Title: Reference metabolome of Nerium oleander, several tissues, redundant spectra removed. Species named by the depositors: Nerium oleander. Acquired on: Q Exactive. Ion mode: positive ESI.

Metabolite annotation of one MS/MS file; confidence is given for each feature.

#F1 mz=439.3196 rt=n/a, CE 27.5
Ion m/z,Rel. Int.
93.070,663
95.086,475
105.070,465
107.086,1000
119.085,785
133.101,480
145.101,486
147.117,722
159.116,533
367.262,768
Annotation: Composition C29H43O3+; not identified further. Estimated probability 1.00.
Annotated peaks: 367.262 = C25H35O2+ (loss of C4H8O); 159.116 = C12H15+; 147.117 = C11H15+; 145.101 = C11H13+; 133.101 = C10H13+; 119.085 = C9H11+; 107.086 = C8H11+; 105.070 = C8H9+; 95.086 = C7H11+; 93.070 = C7H9+

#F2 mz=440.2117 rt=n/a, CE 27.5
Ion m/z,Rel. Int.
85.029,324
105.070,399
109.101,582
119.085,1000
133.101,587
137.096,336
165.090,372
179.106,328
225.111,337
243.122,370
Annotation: Ion C18H34NO11+, likely [M+NH4]+ of C18H30O11; structure open. Estimated probability 0.98.
Annotated peaks: 243.122 = C12H19O5+ (loss of C6H15NO6); 225.111 = C12H17O4+; 179.106 = C11H15O2+; 165.090 = C10H13O2+; 137.096 = C9H13O+; 133.101 = C10H13+; 119.085 = C9H11+; 109.101 = C8H13+; 105.070 = C8H9+; 85.029 = C4H5O2+

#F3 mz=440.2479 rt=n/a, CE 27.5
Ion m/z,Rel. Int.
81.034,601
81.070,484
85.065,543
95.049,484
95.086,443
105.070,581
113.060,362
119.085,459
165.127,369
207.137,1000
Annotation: Ion C19H38NO10+, likely [M+NH4]+ of C19H34O10; structure open. Estimated probability 0.99.
Annotated peaks: 207.137 = C13H19O2+; 165.127 = C11H17O+; 119.085 = C9H11+; 113.060 = C6H9O2+; 105.070 = C8H9+; 95.086 = C7H11+; 95.049 = C6H7O+; 85.065 = C5H9O+; 81.070 = C6H9+; 81.034 = C5H5O+

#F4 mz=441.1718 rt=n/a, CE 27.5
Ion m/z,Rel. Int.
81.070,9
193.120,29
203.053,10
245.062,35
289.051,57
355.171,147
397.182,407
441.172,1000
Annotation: Ion C19H30NaO10+, likely [M+Na]+ of C19H30O10; structure open. Estimated probability 0.99.
Annotated peaks: 441.172 = C19H30NaO10+ precursor; 397.182 = C18H30NaO8+ (loss of CO2); 355.171 = C16H28NaO7+ (loss of C3H2O3); 245.062 = C8H14NaO7+ (loss of C11H16O3); 193.120 = C10H18NaO2+

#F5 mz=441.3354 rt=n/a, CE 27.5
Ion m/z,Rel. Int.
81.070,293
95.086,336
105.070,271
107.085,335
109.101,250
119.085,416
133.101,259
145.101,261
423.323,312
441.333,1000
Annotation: Ion C29H45O3+, likely [M+H]+ of C29H44O3; structure open. Estimated probability 0.71.
Annotated peaks: 441.333 = C29H45O3+ precursor; 145.101 = C11H13+; 133.101 = C10H13+; 119.085 = C9H11+; 109.101 = C8H13+; 107.085 = C8H11+; 105.070 = C8H9+; 95.086 = C7H11+; 81.070 = C6H9+

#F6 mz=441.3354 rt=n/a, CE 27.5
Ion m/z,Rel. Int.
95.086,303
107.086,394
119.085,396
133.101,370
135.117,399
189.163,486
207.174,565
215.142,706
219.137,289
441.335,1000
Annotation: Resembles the [M+H]+ spectrum of 3-Hydroxy-11-ursen-28,13-olide (CC1CCC23CCC4(C)C5(C)CCC6C(C)(C)C(O)CCC6(C)C5C=CC4(OC2=O)C3C1C, m/z 455.3520); the precursor differs by -CH2. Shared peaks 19, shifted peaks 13. Likely C29H44O3, observed as [M+H]+. The link is tentative.
Annotated peaks: 441.335 = C29H45O3+ precursor; 215.142 = C15H19O+; 207.174 = C14H23O+; 189.163 = C14H21+; 135.117 = C10H15+; 133.101 = C10H13+; 119.085 = C9H11+; 107.086 = C8H11+; 95.086 = C7H11+

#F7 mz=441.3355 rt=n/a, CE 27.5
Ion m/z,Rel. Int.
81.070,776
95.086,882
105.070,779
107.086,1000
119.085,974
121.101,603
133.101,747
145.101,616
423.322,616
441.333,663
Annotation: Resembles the [M+H-H2O]+ spectrum of enoxolone (CC1(C(=O)O)CCC2(C)CCC3(C)C(=CC(=O)C4C5(C)CCC(O)C(C)(C)C5CCC43C)C2C1, m/z 453.3363); the precursor differs by -C. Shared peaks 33, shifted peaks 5. That gives C29H45O3+.
Annotated peaks: 441.333 = C29H45O3+ precursor; 145.101 = C11H13+; 133.101 = C10H13+; 121.101 = C9H13+; 119.085 = C9H11+; 107.086 = C8H11+; 105.070 = C8H9+; 95.086 = C7H11+; 81.070 = C6H9+

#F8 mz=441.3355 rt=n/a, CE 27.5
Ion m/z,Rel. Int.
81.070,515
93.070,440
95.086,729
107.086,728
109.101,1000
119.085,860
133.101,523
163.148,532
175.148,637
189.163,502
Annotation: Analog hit: Asiatic Acid | CC1CCC2(C(=O)O)CCC3(C)C(=CCC4C5(C)CC(O)C(O)C(C)(CO)C5CCC43C)C2C1C | [M+H-H2O]+ | delta -30.0106 | -CH2O. (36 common, 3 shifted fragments) Ion formula C29H45O3+. Treat the relationship as a lead only.
Annotated peaks: 189.163 = C14H21+; 175.148 = C13H19+; 163.148 = C12H19+; 133.101 = C10H13+; 119.085 = C9H11+; 109.101 = C8H13+; 107.086 = C8H11+; 95.086 = C7H11+; 93.070 = C7H9+; 81.070 = C6H9+

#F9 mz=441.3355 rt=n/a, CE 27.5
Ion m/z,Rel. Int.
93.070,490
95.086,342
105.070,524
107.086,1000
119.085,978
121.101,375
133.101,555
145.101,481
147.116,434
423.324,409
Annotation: Level 3: related to the [M+H-H2O]+ ion of enoxolone, CC1(C(=O)O)CCC2(C)CCC3(C)C(=CC(=O)C4C5(C)CCC(O)C(C)(C)C5CCC43C)C2C1, with -C (-12.0000 Da). 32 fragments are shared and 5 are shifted. Ion formula C29H45O3+. The scaffold is a hypothesis.
Annotated peaks: 423.324 = C29H43O2+ (loss of H2O); 147.116 = C11H15+; 145.101 = C11H13+; 133.101 = C10H13+; 121.101 = C9H13+; 119.085 = C9H11+; 107.086 = C8H11+; 105.070 = C8H9+; 95.086 = C7H11+; 93.070 = C7H9+

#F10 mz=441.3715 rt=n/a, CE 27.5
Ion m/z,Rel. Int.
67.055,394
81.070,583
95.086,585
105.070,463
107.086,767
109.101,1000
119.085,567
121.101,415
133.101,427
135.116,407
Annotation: Composition C30H49O2+; not identified further. Likely class: Prenol lipids. Estimated probability 1.00.
Annotated peaks: 135.116 = C10H15+; 133.101 = C10H13+; 121.101 = C9H13+; 119.085 = C9H11+; 109.101 = C8H13+; 107.086 = C8H11+; 105.070 = C8H9+; 95.086 = C7H11+; 81.070 = C6H9+; 67.055 = C5H7+
Chance of each structure for C30H48O2 [M+H]+: allobetulone, CC1(C)CCC23CCC4(C)C(CCC5C6(C)CCC(=O)C(C)(C)C6CCC54C)C2C1OC3, p=8%; Betulinaldehyde, C=C(C)C1CCC2(C=O)CCC3(C)C(CCC4C5(C)CCC(O)C(C)(C)C5CCC43C)C12, p=4%; CC1(C)CCC23CCC4(C)C(CCC5C6(C)C(=O)CCC(C)(C)C6CCC54C)C2C1OC3, p=4%; C=C(C=O)C1CCC2(C)CCC3(C)C(CCC4C5(C)CCC(O)C(C)(C)C5CCC43C)C12, p=3%; other, p=81%

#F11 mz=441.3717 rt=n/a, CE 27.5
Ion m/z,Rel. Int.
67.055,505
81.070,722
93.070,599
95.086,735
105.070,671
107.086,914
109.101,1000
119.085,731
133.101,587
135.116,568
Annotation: Composition C30H49O2+; not identified further. Likely class: Prenol lipids. Estimated probability 1.00.
Annotated peaks: 135.116 = C10H15+; 133.101 = C10H13+; 119.085 = C9H11+; 109.101 = C8H13+; 107.086 = C8H11+; 105.070 = C8H9+; 95.086 = C7H11+; 93.070 = C7H9+; 81.070 = C6H9+; 67.055 = C5H7+

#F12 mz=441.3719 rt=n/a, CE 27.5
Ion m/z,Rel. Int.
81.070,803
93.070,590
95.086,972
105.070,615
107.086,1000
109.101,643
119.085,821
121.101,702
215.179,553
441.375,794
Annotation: [M+H-2H2O]+, C30H52O4, CC(C)=CCCC(C)(O)C1CCC2(C)C1C(O)CC1C3(C)CCC(O)C(C)(C)C3C(O)CC12C, Protopanaxatriol [level 2].
Annotated peaks: 441.375 = C30H49O2+ precursor; 215.179 = C16H23+; 121.101 = C9H13+; 119.085 = C9H11+; 109.101 = C8H13+; 107.086 = C8H11+; 105.070 = C8H9+; 95.086 = C7H11+; 93.070 = C7H9+; 81.070 = C6H9+

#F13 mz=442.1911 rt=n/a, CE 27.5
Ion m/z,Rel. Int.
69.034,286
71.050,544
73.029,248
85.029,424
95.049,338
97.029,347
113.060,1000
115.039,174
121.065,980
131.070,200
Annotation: Ion C17H32NO12+, likely [M+NH4]+ of C17H28O12; structure open. Estimated probability 0.99.
Annotated peaks: 131.070 = C6H11O3+; 121.065 = C8H9O+; 115.039 = C5H7O3+; 113.060 = C6H9O2+; 97.029 = C5H5O2+; 95.049 = C6H7O+; 85.029 = C4H5O2+; 73.029 = C3H5O2+; 71.050 = C4H7O+; 69.034 = C4H5O+

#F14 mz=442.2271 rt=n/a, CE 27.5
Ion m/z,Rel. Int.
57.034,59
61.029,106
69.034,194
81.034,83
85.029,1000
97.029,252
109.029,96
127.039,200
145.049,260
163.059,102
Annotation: Ion C18H36NO11+, likely [M+NH4]+ of C18H32O11; structure open. Likely class: Fatty Acyls. Estimated probability 0.97.
Annotated peaks: 163.059 = C6H11O5+; 145.049 = C6H9O4+; 127.039 = C6H7O3+; 109.029 = C6H5O2+; 97.029 = C5H5O2+; 85.029 = C4H5O2+; 81.034 = C5H5O+; 69.034 = C4H5O+; 61.029 = C2H5O2+; 57.034 = C3H5O+

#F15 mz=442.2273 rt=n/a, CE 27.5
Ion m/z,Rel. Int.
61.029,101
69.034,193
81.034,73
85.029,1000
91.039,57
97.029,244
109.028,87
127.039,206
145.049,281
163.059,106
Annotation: Ion C18H36NO11+, likely [M+NH4]+ of C18H32O11; structure open. Likely class: Fatty Acyls. Estimated probability 0.97.
Annotated peaks: 163.059 = C6H11O5+; 145.049 = C6H9O4+; 127.039 = C6H7O3+; 109.028 = C6H5O2+; 97.029 = C5H5O2+; 91.039 = C3H7O3+; 85.029 = C4H5O2+; 81.034 = C5H5O+; 69.034 = C4H5O+; 61.029 = C2H5O2+

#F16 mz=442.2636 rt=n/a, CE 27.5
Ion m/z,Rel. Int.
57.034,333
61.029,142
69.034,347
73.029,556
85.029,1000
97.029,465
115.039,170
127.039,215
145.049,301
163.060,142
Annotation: Putatively 2-octoxy-6-[[(2S,3R,4S,5R)-3,4,5-trihydroxyoxan-2-yl]oxymethyl]oxane-3,4,5-triol (C19H36O10, [M+NH4]+): CCCCCCCCOC1OC(COC2OCC(O)C(O)C2O)C(O)C(O)C1O Regioisomers cannot be ruled out by MS2. (Lipids and lipid-like molecules / Fatty Acyls).
Annotated peaks: 163.060 = C6H11O5+; 145.049 = C6H9O4+; 127.039 = C6H7O3+; 115.039 = C5H7O3+; 97.029 = C5H5O2+; 85.029 = C4H5O2+; 73.029 = C3H5O2+; 69.034 = C4H5O+; 61.029 = C2H5O2+; 57.034 = C3H5O+

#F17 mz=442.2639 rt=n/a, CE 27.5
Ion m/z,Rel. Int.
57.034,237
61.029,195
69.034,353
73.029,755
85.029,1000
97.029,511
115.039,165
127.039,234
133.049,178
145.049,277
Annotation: [M+NH4]+, C19H36O10, CCCCCCCCOC1OC(COC2OCC(O)C(O)C2O)C(O)C(O)C1O, 2-octoxy-6-[[(2S,3R,4S,5R)-3,4,5-trihydroxyoxan-2-yl]oxymethyl]oxane-3,4,5-triol [level 2] Regioisomers cannot be ruled out by MS2. Compound class: Lipids and lipid-like molecules > Fatty Acyls.
Annotated peaks: 145.049 = C6H9O4+; 133.049 = C5H9O4+; 127.039 = C6H7O3+; 115.039 = C5H7O3+; 97.029 = C5H5O2+; 85.029 = C4H5O2+; 73.029 = C3H5O2+; 69.034 = C4H5O+; 61.029 = C2H5O2+; 57.034 = C3H5O+

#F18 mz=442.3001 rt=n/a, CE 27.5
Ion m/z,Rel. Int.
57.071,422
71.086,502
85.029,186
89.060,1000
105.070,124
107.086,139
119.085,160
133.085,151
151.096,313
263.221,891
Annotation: Ion C20H44NO9+, likely [M+NH4]+ of C20H40O9; structure open. Estimated probability 0.98.
Annotated peaks: 263.221 = C14H31O4+ (loss of C6H13NO5); 151.096 = C6H15O4+; 133.085 = C6H13O3+; 119.085 = C9H11+; 107.086 = C8H11+; 105.070 = C8H9+; 89.060 = C4H9O2+; 85.029 = C4H5O2+; 71.086 = C5H11+; 57.071 = C4H9+
Chance of each structure for C20H40O9 [M+NH4]+: CCCCCCCCOCCOCCOCCOC1OC(CO)C(O)C(O)C1O (in silico), p=19%; other, p=81%

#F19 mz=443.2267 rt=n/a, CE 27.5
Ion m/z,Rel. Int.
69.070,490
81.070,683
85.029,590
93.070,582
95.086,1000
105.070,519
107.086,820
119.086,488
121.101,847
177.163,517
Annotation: Ion C22H35O9+, likely [M+H]+ of C22H34O9; structure open. Estimated probability 0.96.
Annotated peaks: 177.163 = C13H21+; 121.101 = C9H13+; 119.086 = C9H11+; 107.086 = C8H11+; 105.070 = C8H9+; 95.086 = C7H11+; 93.070 = C7H9+; 85.029 = C4H5O2+; 81.070 = C6H9+; 69.070 = C5H9+

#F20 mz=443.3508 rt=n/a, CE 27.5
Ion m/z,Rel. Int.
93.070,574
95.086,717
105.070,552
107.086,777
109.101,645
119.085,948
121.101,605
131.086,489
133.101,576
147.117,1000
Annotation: Level 3: related to the [M+H-H2O]+ ion of Panaxatriol, CC1(C)CCCC(C)(C2CCC3(C)C2C(O)CC2C4(C)CCC(O)C(C)(C)C4C(O)CC23C)O1, with -CH4 (-16.0313 Da). (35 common, 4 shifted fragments) That gives C29H47O3+. The link is tentative.
Annotated peaks: 147.117 = C11H15+; 133.101 = C10H13+; 131.086 = C10H11+; 121.101 = C9H13+; 119.085 = C9H11+; 109.101 = C8H13+; 107.086 = C8H11+; 105.070 = C8H9+; 95.086 = C7H11+; 93.070 = C7H9+

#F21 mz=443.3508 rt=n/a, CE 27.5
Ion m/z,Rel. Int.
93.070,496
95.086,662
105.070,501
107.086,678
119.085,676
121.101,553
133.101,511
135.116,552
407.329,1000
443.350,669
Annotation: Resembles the [M+H-2H2O]+ spectrum of Protopanaxatriol (CC(C)=CCCC(C)(O)C1CCC2(C)C1C(O)CC1C3(C)CCC(O)C(C)(C)C3C(O)CC12C, m/z 441.3727); the precursor differs by +O -CH2. (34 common, 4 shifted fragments) Ion formula C29H47O3+. The formula is firmer than the structure.
Annotated peaks: 443.350 = C29H47O3+ precursor; 407.329 = C29H43O+ (loss of 2 H2O); 135.116 = C10H15+; 133.101 = C10H13+; 121.101 = C9H13+; 119.085 = C9H11+; 107.086 = C8H11+; 105.070 = C8H9+; 95.086 = C7H11+; 93.070 = C7H9+

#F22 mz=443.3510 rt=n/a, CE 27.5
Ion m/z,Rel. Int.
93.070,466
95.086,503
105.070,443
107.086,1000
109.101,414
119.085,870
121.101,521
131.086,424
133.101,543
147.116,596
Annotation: Level 3: related to the [M+H-H2O]+ ion of Asiatic Acid, CC1CCC2(C(=O)O)CCC3(C)C(=CCC4C5(C)CC(O)C(O)C(C)(CO)C5CCC43C)C2C1C, with -CO (-27.9949 Da). 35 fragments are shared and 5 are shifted. Ion formula C29H47O3+.
Annotated peaks: 147.116 = C11H15+; 133.101 = C10H13+; 131.086 = C10H11+; 121.101 = C9H13+; 119.085 = C9H11+; 109.101 = C8H13+; 107.086 = C8H11+; 105.070 = C8H9+; 95.086 = C7H11+; 93.070 = C7H9+

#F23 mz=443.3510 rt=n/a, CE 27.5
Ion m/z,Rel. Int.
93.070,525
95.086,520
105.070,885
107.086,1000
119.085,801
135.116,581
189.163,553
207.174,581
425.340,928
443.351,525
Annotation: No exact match. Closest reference: Asiatic Acid, CC1CCC2(C(=O)O)CCC3(C)C(=CCC4C5(C)CC(O)C(O)C(C)(CO)C5CCC43C)C2C1C ([M+H-H2O]+ 471.3469), shifted by -27.9949 (-CO). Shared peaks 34, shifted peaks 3. That gives C29H47O3+. Treat the relationship as a lead only.
Annotated peaks: 443.351 = C29H47O3+ precursor; 425.340 = C29H45O2+ (loss of H2O); 189.163 = C14H21+; 135.116 = C10H15+; 119.085 = C9H11+; 107.086 = C8H11+; 105.070 = C8H9+; 95.086 = C7H11+; 93.070 = C7H9+

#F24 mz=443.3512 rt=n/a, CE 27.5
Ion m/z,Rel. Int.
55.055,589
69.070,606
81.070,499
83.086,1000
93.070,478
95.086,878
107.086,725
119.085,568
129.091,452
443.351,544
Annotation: Composition C29H47O3+; not identified further. Estimated probability 0.99.
Annotated peaks: 443.351 = C29H47O3+ precursor; 129.091 = C7H13O2+; 119.085 = C9H11+; 107.086 = C8H11+; 95.086 = C7H11+; 93.070 = C7H9+; 83.086 = C6H11+; 81.070 = C6H9+; 69.070 = C5H9+; 55.055 = C4H7+

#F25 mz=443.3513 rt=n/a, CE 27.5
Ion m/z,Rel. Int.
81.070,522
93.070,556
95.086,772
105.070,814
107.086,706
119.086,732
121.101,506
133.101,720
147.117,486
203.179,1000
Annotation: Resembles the [M+H-2H2O]+ spectrum of Protopanaxatriol (CC(C)=CCCC(C)(O)C1CCC2(C)C1C(O)CC1C3(C)CCC(O)C(C)(C)C3C(O)CC12C, m/z 441.3727); the precursor differs by +O -CH2. (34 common, 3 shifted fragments) Ion formula C29H47O3+. The link is tentative.
Annotated peaks: 203.179 = C15H23+; 147.117 = C11H15+; 133.101 = C10H13+; 121.101 = C9H13+; 119.086 = C9H11+; 107.086 = C8H11+; 105.070 = C8H9+; 95.086 = C7H11+; 93.070 = C7H9+; 81.070 = C6H9+

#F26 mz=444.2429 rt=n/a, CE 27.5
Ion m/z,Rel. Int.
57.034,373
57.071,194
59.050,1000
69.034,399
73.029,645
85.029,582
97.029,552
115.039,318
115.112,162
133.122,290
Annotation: Ion C18H38NO11+, likely [M+NH4]+ of C18H34O11; structure open. Estimated probability 0.99.
Annotated peaks: 133.122 = C7H17O2+; 115.112 = C7H15O+; 115.039 = C5H7O3+; 97.029 = C5H5O2+; 85.029 = C4H5O2+; 73.029 = C3H5O2+; 69.034 = C4H5O+; 59.050 = C3H7O+; 57.071 = C4H9+; 57.034 = C3H5O+

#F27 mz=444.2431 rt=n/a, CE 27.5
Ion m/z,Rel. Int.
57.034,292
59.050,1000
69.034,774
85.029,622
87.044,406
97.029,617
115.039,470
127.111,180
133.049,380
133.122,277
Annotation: Ion C18H38NO11+, likely [M+NH4]+ of C18H34O11; structure open. Estimated probability 0.98.
Annotated peaks: 133.122 = C7H17O2+; 133.049 = C5H9O4+; 127.111 = C8H15O+; 115.039 = C5H7O3+; 97.029 = C5H5O2+; 87.044 = C4H7O2+; 85.029 = C4H5O2+; 69.034 = C4H5O+; 59.050 = C3H7O+; 57.034 = C3H5O+

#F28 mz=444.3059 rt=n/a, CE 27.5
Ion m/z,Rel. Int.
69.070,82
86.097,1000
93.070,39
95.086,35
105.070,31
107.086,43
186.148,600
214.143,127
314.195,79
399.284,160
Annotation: Ion C22H42N3O6+, likely [M+NH4]+ of C22H38N2O6; structure open. Likely class: Peptidomimetics. Estimated probability 0.98.
Annotated peaks: 399.284 = C21H39N2O5+ (loss of CH3NO); 314.195 = C16H28NO5+ (loss of C6H14N2O); 214.143 = C11H20NO3+; 186.148 = C10H20NO2+; 107.086 = C8H11+; 86.097 = C5H12N+; 69.070 = C5H9+
Chance of each structure for C22H38N2O6 [M+NH4]+: Angolide, CCC(C)C1N=C(O)C(C(C)C)OC(=O)C(C(C)CC)N=C(O)C(C(C)C)OC1=O, p=34%; CC(C)C1OC(=O)C(C(C)C)N(C)C(=O)C(C(C)C)OC(=O)C(C(C)C)N(C)C1=O, p=12%; other, p=54%

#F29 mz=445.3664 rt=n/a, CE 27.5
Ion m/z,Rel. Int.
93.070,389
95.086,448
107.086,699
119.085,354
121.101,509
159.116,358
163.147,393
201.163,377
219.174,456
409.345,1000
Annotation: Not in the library, but it fragments like Allobetulin (CC1(C)CCC23CCC4(C)C(CCC5C6(C)CCC(O)C(C)(C)C6CCC54C)C2C1OC3) offset by +1.9793 = +O -CH2. (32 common, 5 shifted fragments) Ion C29H49O3+, neutral C29H48O3. Treat the relationship as a lead only.
Annotated peaks: 409.345 = C29H45O+ (loss of 2 H2O); 219.174 = C15H23O+; 201.163 = C15H21+; 163.147 = C12H19+; 159.116 = C12H15+; 121.101 = C9H13+; 119.085 = C9H11+; 107.086 = C8H11+; 95.086 = C7H11+; 93.070 = C7H9+

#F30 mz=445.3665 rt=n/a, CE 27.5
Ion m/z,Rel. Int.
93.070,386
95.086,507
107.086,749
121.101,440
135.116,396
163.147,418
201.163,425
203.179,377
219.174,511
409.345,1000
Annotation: Level 3: related to the [M+H]+ ion of Allobetulin, CC1(C)CCC23CCC4(C)C(CCC5C6(C)CCC(O)C(C)(C)C6CCC54C)C2C1OC3, with +O -CH2 (+1.9793 Da). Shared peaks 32, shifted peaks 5. Formula C29H48O3, [M+H]+. The scaffold is a hypothesis.
Annotated peaks: 409.345 = C29H45O+ (loss of 2 H2O); 219.174 = C15H23O+; 203.179 = C15H23+; 201.163 = C15H21+; 163.147 = C12H19+; 135.116 = C10H15+; 121.101 = C9H13+; 107.086 = C8H11+; 95.086 = C7H11+; 93.070 = C7H9+

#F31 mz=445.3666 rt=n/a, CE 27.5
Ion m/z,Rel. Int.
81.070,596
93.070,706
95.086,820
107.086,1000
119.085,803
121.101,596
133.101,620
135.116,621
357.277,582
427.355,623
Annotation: Level 3: related to the [M+H-H2O]+ ion of Protopanaxatriol, CC(C)=CCCC(C)(O)C1CCC2(C)C1C(O)CC1C3(C)CCC(O)C(C)(C)C3C(O)CC12C, with -CH2 (-14.0157 Da). 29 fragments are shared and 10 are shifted. Ion formula C29H49O3+. The formula is firmer than the structure.
Annotated peaks: 135.116 = C10H15+; 133.101 = C10H13+; 121.101 = C9H13+; 119.085 = C9H11+; 107.086 = C8H11+; 95.086 = C7H11+; 93.070 = C7H9+; 81.070 = C6H9+

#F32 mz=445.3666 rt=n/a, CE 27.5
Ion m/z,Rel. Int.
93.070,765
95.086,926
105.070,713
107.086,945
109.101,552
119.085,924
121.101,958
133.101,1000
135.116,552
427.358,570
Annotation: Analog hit: Protopanaxadiol | CC(C)=CCCC(C)(O)C1CCC2(C)C1C(O)CC1C3(C)CCC(O)C(C)(C)C3CCC12C | [M+H-H2O]+ | delta +1.9793 | +O -CH2. (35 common, 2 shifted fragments) Ion formula C29H49O3+. The formula is firmer than the structure.
Annotated peaks: 135.116 = C10H15+; 133.101 = C10H13+; 121.101 = C9H13+; 119.085 = C9H11+; 109.101 = C8H13+; 107.086 = C8H11+; 105.070 = C8H9+; 95.086 = C7H11+; 93.070 = C7H9+

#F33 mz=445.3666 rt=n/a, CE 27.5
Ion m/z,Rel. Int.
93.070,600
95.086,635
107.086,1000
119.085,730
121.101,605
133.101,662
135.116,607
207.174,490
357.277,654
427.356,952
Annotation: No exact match. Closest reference: Protopanaxadiol, CC(C)=CCCC(C)(O)C1CCC2(C)C1C(O)CC1C3(C)CCC(O)C(C)(C)C3CCC12C ([M+H-H2O]+ 443.3884), shifted by +1.9793 (+O -CH2). (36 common, 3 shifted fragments) That gives C29H49O3+. The formula is firmer than the structure.
Annotated peaks: 207.174 = C14H23O+; 135.116 = C10H15+; 133.101 = C10H13+; 121.101 = C9H13+; 119.085 = C9H11+; 107.086 = C8H11+; 95.086 = C7H11+; 93.070 = C7H9+

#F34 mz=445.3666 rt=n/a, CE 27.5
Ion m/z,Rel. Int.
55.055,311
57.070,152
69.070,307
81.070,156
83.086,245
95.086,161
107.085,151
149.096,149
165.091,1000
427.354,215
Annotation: Composition C29H49O3+; not identified further. Likely class: Prenol lipids. Estimated probability 1.00.
Annotated peaks: 165.091 = C10H13O2+; 149.096 = C10H13O+; 107.085 = C8H11+; 95.086 = C7H11+; 83.086 = C6H11+; 81.070 = C6H9+; 69.070 = C5H9+; 57.070 = C4H9+; 55.055 = C4H7+

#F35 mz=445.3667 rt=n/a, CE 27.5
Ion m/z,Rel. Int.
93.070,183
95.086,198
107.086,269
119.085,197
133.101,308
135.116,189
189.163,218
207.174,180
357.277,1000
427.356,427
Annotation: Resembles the [M+H-H2O]+ spectrum of Methyl Deoxycholate (COC(=O)CCC(C)C1CCC2C3CCC4CC(O)CCC4(C)C3CC(O)C12C, m/z 389.3050); the precursor differs by +C4H8. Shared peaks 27, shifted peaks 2. Ion formula C29H49O3+. The link is tentative.
Annotated peaks: 427.356 = C29H47O2+ (loss of H2O); 357.277 = C24H37O2+ (loss of C5H12O); 189.163 = C14H21+; 135.116 = C10H15+; 133.101 = C10H13+; 119.085 = C9H11+; 107.086 = C8H11+; 95.086 = C7H11+; 93.070 = C7H9+

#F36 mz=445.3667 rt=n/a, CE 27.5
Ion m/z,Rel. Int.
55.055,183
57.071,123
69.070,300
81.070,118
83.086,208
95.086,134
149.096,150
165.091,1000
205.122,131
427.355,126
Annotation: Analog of alpha-TOCHOPHERYL ACETATE (CC(=O)Oc1c(C)c(C)c2c(c1C)CCC(C)(CCCC(C)CCCC(C)CCCC(C)C)O2); mass difference -28.0313, -C2H4. (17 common, 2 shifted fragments) That gives C29H48O3 ([M+H]+). The scaffold is a hypothesis.
Annotated peaks: 165.091 = C10H13O2+; 149.096 = C10H13O+; 95.086 = C7H11+; 83.086 = C6H11+; 81.070 = C6H9+; 69.070 = C5H9+; 57.071 = C4H9+; 55.055 = C4H7+

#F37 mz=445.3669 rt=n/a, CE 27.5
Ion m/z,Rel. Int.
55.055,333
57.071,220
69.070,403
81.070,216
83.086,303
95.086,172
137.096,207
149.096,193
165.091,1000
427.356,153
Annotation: Composition C29H49O3+; not identified further. Likely class: Prenol lipids. Estimated probability 1.00.
Annotated peaks: 427.356 = C29H47O2+ (loss of H2O); 165.091 = C10H13O2+; 149.096 = C10H13O+; 137.096 = C9H13O+; 95.086 = C7H11+; 83.086 = C6H11+; 81.070 = C6H9+; 69.070 = C5H9+; 57.071 = C4H9+; 55.055 = C4H7+

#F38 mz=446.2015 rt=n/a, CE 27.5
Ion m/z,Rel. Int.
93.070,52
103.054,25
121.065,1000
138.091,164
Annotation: Ion C20H32NO10+, likely [M+H]+ of C20H31NO10; structure open. Estimated probability 0.95.
Annotated peaks: 138.091 = C8H12NO+; 121.065 = C8H9O+; 93.070 = C7H9+
Chance of each structure for C20H31NO10 [M+H]+: CC1OC(Oc2ccc(CCN)cc2)C(O)C(OC2OC(CO)C(O)C(O)C2O)C1O (in silico), p=10%; CC1OC(Oc2ccc(CCN)cc2)C(O)C(O)C1OC1OC(CO)C(O)C(O)C1O (in silico), p=7%; other, p=83%
